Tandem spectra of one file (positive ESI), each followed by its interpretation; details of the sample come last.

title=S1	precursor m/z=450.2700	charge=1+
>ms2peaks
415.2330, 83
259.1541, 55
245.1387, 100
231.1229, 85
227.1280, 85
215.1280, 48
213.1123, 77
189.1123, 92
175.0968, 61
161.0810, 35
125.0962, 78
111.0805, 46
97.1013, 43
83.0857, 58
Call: Ion C21H40NO9+, likely [M+NH4]+ of C21H36O9; structure open. Retention 9.2 min.

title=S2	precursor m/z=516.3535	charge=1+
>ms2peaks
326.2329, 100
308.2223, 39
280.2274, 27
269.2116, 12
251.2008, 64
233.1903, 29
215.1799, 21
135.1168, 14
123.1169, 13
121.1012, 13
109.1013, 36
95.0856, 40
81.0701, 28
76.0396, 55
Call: Ion C27H50NO8+, likely [M+H]+ of C27H49NO8; structure open. Class: Carboxylic acids and derivatives. Retention 9.3 min.

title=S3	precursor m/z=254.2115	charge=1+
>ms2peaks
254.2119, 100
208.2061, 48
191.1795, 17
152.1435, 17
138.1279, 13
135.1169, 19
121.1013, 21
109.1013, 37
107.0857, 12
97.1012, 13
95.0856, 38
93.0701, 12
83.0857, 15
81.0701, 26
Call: Fragments: 208.2061 C14H26N+, 109.1013 C8H13+, 95.0856 C7H11+, 81.0701 C6H9+. Composition C15H28NO2+; not identified further. Retention 9.3 min.

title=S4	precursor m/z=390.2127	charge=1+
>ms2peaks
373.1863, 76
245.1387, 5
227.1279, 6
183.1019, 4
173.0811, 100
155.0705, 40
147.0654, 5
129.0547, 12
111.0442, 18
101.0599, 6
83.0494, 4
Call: Assigned ions: 373.1863 C18H29O8+, 173.0811 C8H13O4+, 155.0705 C8H11O3+, 129.0547 C6H9O3+, 111.0442 C6H7O2+, 101.0599 C5H9O2+. Ion C18H32NO8+, likely [M+NH4]+ of C18H28O8; structure open. Class: Carboxylic acids and derivatives. Retention 9.3 min.
Candidates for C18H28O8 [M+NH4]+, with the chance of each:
- O=C1CCCCC(=O)OCCOC(=O)CCCCC(=O)OCCCCO1 (in silico): 11%
- other: 89%

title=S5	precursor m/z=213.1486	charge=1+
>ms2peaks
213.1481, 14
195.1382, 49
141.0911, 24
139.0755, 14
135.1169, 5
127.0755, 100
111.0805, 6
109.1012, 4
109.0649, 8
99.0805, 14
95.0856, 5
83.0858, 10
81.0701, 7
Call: Composition C12H21O3+; not identified further. Retention 9.4 min.

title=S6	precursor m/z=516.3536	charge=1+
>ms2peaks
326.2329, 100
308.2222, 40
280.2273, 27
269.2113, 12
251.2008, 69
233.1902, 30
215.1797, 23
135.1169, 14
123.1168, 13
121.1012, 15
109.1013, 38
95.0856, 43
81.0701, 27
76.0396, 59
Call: Ion C27H50NO8+, likely [M+H]+ of C27H49NO8; structure open. Class: Carboxylic acids and derivatives. Retention 9.4 min.

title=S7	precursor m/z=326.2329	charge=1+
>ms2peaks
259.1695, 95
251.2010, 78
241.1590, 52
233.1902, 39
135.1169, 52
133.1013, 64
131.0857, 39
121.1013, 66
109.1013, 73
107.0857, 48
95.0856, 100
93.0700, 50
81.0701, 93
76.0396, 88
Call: Assigned ions: 259.1695 C17H23O2+, 95.0856 C7H11+, 81.0701 C6H9+, 76.0396 C2H6NO2+. Composition C18H32NO4+; not identified further. Class: Carboxylic acids and derivatives. Retention 9.4 min.

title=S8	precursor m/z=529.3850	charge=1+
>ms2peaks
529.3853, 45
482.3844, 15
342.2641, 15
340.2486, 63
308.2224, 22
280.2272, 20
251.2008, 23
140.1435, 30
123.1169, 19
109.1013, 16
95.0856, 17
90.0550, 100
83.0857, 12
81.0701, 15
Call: Ion formula probably C28H53N2O7+. Retention 9.4 min.

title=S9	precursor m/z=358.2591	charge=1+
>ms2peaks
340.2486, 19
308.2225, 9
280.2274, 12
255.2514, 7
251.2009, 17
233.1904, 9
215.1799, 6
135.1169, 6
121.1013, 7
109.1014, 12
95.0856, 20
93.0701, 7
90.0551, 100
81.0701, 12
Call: Assigned ions: 340.2486 C19H34NO4+, 95.0856 C7H11+, 90.0551 C3H8NO2+. Ion C19H36NO5+, likely [M+H]+ of C19H35NO5; structure open. Class: Carboxylic acids and derivatives. Retention 9.4 min.

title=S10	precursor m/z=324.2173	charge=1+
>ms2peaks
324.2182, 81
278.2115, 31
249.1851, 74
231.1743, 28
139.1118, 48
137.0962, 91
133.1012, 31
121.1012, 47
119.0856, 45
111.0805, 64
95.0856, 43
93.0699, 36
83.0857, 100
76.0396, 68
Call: Composition C18H30NO4+; not identified further. Class: Carboxylic acids and derivatives. Retention 9.4 min.

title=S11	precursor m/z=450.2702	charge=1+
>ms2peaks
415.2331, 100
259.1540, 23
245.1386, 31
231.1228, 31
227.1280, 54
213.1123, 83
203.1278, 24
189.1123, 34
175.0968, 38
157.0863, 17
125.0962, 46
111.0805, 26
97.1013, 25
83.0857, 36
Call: Composition C21H40NO9+; not identified further. Retention 9.5 min.

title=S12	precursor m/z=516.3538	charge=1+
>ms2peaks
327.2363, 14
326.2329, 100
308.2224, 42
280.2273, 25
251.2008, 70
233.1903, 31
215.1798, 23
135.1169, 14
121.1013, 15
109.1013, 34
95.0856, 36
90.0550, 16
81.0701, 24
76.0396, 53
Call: Ion C27H50NO8+, likely [M+H]+ of C27H49NO8; structure open. Class: Carboxylic acids and derivatives. Retention 9.6 min.

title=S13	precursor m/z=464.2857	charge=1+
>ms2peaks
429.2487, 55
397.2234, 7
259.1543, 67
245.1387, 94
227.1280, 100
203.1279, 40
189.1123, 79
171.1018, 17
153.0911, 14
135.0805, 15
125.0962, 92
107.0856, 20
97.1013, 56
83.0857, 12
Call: Main product ions: 245.1387 C12H21O5+, 227.1280 C12H19O4+, 125.0962 C8H13O+. Ion C22H42NO9+, likely [M+NH4]+ of C22H38O9; structure open. Retention 9.6 min.
Candidates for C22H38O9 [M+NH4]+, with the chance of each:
- COC(=O)CCCCCCCC(=O)OCC(O)COC(=O)CCCCCCCC(=O)O (in silico): 5%
- COC(=O)CCCCCCCC(=O)OC(CO)COC(=O)CCCCCCCC(=O)O (in silico): 4%
- COC(=O)CCCCCCCC(=O)OCC(CO)OC(=O)CCCCCCCC(=O)O (in silico): 4%
- other: 87%

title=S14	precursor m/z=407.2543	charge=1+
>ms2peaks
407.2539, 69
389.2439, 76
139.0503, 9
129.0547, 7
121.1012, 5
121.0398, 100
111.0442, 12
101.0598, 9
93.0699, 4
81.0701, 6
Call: Assigned ions: 389.2439 C22H33N2O4+, 121.0398 C6H5N2O+. Ion C22H35N2O5+, likely [M+H]+ of C22H34N2O5; structure open. Retention 9.6 min.
Candidates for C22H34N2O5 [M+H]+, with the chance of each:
- O=C(O)CCCCCCCCCCCCCCC(=O)Nc1ncccc1C(=O)O (in silico): 18%
- other: 82%

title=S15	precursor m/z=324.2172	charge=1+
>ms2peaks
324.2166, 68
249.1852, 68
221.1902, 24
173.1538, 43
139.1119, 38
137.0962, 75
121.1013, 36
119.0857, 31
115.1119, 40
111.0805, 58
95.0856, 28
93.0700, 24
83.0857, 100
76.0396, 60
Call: Composition C18H30NO4+; not identified further. Class: Carboxylic acids and derivatives. Retention 9.6 min.

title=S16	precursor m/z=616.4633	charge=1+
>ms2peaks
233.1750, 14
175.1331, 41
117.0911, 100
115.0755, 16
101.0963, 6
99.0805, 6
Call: PPG (10), CC(O)COC(C)COC(C)COC(C)COC(C)COC(C)COC(C)COC(C)COC(C)COC(C)CO or a close isomer (C30H62O11, [M+NH4]+). Class: Organooxygen compounds. Retention 9.6 min.
Candidates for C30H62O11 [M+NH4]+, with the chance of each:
- PPG (10), CC(O)COC(C)COC(C)COC(C)COC(C)COC(C)COC(C)COC(C)COC(C)COC(C)CO: 48%
- CC(O)COC(C)COC(C)COC(C)COC(C)COCC(C)OCC(C)OCC(C)OCC(C)OCC(C)O: 10%
- other: 42%

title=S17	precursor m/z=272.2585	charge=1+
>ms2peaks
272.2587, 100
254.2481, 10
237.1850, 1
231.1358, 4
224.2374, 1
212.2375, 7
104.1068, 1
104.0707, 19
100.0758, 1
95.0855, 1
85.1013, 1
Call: Composition C16H34NO2+; not identified further. Retention 9.7 min.

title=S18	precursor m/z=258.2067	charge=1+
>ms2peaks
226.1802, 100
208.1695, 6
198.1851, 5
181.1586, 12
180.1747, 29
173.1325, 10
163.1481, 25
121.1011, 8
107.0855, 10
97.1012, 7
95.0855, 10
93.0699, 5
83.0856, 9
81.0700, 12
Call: Ion C14H28NO3+, likely [M+H]+ of C14H27NO3; structure open. Class: Fatty Acyls. Retention 9.7 min.
Candidates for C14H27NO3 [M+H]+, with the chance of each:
- COC(=O)CCCCCCCCCCCC(N)=O (in silico): 9%
- 14-amino-14-oxotetradecanoic acid, NC(=O)CCCCCCCCCCCCC(=O)O (in silico): 3%
- other: 88%

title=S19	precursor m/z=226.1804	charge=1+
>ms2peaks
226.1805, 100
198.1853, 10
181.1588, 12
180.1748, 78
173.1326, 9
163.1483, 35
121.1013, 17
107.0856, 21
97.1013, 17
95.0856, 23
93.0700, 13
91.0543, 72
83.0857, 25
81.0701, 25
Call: Main product ions: 180.1748 C12H22N+, 163.1483 C12H19+, 95.0856 C7H11+, 91.0543 C7H7+, 83.0857 C6H11+, 81.0701 C6H9+. Level 3: related to the [M+H-H2O]+ ion of Brassylic acid, O=C(O)CCCCCCCCCCCC(=O)O, with +HN -O (-0.9840 Da). (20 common, 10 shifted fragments) That gives C13H24NO2+. Reads as O replaced by NH (such as acid to amide). The scaffold is a hypothesis. Possibly an in-source product of S18. Retention 9.7 min.

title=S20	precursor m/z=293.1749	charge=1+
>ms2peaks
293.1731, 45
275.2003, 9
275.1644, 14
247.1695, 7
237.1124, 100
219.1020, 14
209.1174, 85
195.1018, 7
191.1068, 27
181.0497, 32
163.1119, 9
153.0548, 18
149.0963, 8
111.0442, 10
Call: Assigned ions: 237.1124 C13H17O4+, 209.1174 C12H17O3+, 191.1068 C12H15O2+, 181.0497 C9H9O4+. Ion C17H25O4+, likely [M+H]+ of C17H24O4; structure open. Retention 9.7 min.

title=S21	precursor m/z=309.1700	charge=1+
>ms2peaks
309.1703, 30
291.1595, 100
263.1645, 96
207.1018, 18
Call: Main product ions: 291.1595 C17H23O4+, 263.1645 C16H23O3+. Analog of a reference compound (CC(C(=O)O)=C1CCC2(C)CCC(O)C(C)C2C1=O); mass difference +42.0106, +C2H2O. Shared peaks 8, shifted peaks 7. Ion C17H25O5+, neutral C17H24O5. The formula is firmer than the structure. Retention 9.8 min.

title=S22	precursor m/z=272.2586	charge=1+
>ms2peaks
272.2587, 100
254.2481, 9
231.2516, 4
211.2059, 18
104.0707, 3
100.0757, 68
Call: Fragments: 211.2059 C14H27O+, 100.0757 C5H10NO+. Ion C16H34NO2+, likely [M+H]+ of C16H33NO2; structure open. Retention 9.8 min.
Candidates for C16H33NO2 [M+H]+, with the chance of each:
- 4-dodecyl-4-oxidomorpholin-4-ium, CCCCCCCCCCCC[N+]1([O-])CCOCC1: 23%
- other: 77%

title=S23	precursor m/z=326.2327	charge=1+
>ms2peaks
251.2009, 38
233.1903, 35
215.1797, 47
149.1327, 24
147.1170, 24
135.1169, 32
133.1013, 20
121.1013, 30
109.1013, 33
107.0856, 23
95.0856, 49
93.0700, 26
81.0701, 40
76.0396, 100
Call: Composition C18H32NO4+; not identified further. Class: Carboxylic acids and derivatives. Retention 9.8 min.

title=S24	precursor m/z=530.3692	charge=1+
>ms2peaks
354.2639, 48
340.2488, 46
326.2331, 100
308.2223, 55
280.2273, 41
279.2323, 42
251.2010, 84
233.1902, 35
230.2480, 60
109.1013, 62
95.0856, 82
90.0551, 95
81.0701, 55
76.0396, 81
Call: Ion C28H52NO8+, likely [M+H]+ of C28H51NO8; structure open. Class: Carboxylic acids and derivatives. Retention 9.8 min.

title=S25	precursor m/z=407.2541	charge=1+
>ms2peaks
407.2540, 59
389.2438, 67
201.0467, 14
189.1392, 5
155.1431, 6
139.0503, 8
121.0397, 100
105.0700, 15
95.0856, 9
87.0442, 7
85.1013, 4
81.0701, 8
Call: Main product ions: 389.2438 C22H33N2O4+, 121.0397 C6H5N2O+. Best formula C22H34N2O5 as [M+H]+; not identified further. Retention 9.9 min.

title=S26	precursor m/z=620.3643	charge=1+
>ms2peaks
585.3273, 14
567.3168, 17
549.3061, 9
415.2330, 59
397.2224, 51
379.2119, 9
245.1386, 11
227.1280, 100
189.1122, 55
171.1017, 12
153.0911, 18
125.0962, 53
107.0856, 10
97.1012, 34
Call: Fragments: 415.2330 C21H35O8+, 227.1280 C12H19O4+, 189.1122 C9H17O4+, 125.0962 C8H13O+. Ion formula probably C30H54NO12+. Retention 9.9 min.

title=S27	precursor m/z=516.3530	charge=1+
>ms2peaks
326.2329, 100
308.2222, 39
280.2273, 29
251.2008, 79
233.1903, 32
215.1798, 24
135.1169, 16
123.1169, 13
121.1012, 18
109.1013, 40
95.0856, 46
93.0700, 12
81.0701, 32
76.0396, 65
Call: Ion C27H50NO8+, likely [M+H]+ of C27H49NO8; structure open. Class: Carboxylic acids and derivatives. Retention 10.0 min.

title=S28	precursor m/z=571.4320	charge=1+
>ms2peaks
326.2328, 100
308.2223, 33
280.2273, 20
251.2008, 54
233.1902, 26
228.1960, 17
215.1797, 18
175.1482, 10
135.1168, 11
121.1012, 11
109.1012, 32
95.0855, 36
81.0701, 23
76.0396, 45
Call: Peaks explained: 326.2328 C18H32NO4+, 308.2223 C18H30NO3+, 251.2008 C16H27O2+, 109.1012 C8H13+, 95.0855 C7H11+, 76.0396 C2H6NO2+. Ion C31H59N2O7+, likely [M+NH4]+ of C31H55NO7; structure open. Class: Carboxylic acids and derivatives. Retention 10.0 min.

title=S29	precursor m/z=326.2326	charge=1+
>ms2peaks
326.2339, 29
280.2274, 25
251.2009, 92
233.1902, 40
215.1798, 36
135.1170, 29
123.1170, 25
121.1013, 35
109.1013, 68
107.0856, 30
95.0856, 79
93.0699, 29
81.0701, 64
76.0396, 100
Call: Composition C18H32NO4+; not identified further. Class: Carboxylic acids and derivatives. Possibly an in-source product of S28. Retention 10.0 min.

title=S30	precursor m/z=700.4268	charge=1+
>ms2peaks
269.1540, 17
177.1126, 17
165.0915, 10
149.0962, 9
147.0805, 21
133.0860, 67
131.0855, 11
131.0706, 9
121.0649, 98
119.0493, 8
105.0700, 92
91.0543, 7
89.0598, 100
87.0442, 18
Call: Main product ions: 133.0860 C6H13O3+, 121.0649 C8H9O+, 105.0700 C8H9+, 89.0598 C4H9O2+. Ion C36H62NO12+, likely [M+NH4]+ of C36H58O12; structure open. Retention 10.1 min.

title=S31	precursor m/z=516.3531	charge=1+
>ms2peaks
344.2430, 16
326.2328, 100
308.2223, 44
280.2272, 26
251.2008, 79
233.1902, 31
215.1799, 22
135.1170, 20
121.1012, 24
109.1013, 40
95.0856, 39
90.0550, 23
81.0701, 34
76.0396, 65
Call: Main product ions: 326.2328 C18H32NO4+, 251.2008 C16H27O2+, 76.0396 C2H6NO2+. Ion C27H50NO8+, likely [M+H]+ of C27H49NO8; structure open. Class: Carboxylic acids and derivatives. Retention 10.1 min.

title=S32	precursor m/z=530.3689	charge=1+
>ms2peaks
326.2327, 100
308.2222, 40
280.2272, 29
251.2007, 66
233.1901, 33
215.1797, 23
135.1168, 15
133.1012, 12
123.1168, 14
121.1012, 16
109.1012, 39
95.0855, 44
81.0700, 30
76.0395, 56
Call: Ion C28H52NO8+, likely [M+H]+ of C28H51NO8; structure open. Class: Carboxylic acids and derivatives. Retention 10.1 min.

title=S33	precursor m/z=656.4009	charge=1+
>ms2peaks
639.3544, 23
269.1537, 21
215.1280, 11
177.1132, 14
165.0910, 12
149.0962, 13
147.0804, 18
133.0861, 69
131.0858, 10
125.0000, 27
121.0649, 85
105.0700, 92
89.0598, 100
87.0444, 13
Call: Ion C34H58NO11+, likely [M+NH4]+ of C34H54O11; structure open. Retention 10.1 min.
Candidates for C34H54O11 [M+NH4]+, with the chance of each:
- CC(c1ccccc1)c1ccc(OCCOCCOCCOCCOCCOCCOCCOCCOCCOCCO)cc1 (in silico): 8%
- CC(c1ccccc1)c1ccccc1OCCOCCOCCOCCOCCOCCOCCOCCOCCOCCO (in silico): 3%
- other: 89%

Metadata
Source given for the study: environmental samples
Instrument: Q Exactive
Sample: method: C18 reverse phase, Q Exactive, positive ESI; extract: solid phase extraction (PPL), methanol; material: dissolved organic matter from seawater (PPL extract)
Study: Lab ETNP 2017 and 2018
